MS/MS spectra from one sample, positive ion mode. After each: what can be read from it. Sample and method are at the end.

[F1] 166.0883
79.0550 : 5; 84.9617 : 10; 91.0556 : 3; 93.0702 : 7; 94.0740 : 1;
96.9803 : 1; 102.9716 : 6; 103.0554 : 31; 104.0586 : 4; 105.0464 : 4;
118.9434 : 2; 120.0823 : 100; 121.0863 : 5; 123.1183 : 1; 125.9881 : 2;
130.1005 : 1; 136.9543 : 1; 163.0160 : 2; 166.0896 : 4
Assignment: Main product ions: 120.0823 C8H10N+, 103.0554 C8H7+. Phenylalanine, NC(Cc1ccccc1)C(=O)O; C9H11NO2, [M+H]+. No standard was run. It comes off at 1.1 min.
Structure candidates for C9H11NO2 [M+H]+, most likely first: 0.93 Phenylalanine, NC(Cc1ccccc1)C(=O)O; 0.07 not listed

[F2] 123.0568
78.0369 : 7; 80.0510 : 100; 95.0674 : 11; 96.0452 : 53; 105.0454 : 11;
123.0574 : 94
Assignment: Neutral losses: H2O (water) to 105.0454, CHN (hydrogen cyanide) to 96.0452, CHNO (isocyanic acid) to 80.0510. C6H6N2O, seen as [M+H]+. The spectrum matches Isonicotinamide, NC(=O)c1ccncc1 (MSI level 2). It comes off at 1.9 min.

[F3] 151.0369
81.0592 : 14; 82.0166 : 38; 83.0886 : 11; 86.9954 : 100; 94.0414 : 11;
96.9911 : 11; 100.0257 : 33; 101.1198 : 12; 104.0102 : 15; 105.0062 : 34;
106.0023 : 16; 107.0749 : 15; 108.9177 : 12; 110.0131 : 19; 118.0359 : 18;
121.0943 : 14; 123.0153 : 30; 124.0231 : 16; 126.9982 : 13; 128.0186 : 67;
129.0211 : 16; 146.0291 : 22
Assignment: Unknown. It comes off at 2.2 min.

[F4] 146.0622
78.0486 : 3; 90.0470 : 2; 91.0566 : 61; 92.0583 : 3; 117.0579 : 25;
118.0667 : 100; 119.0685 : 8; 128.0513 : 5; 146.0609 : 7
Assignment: Ion formula C9H8NO+; adduct and structure open. It comes off at 2.4 min.

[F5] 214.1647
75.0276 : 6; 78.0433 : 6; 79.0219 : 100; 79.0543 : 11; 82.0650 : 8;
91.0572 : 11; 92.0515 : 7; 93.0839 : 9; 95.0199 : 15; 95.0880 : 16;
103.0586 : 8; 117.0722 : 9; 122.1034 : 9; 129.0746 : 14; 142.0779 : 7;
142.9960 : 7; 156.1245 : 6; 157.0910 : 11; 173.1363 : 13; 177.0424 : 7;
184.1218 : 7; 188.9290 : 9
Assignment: Unassigned. It comes off at 2.7 min.

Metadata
Source: Mus musculus
Instrument: maXis
Material: heart tissue
Health: uninfected control
Project: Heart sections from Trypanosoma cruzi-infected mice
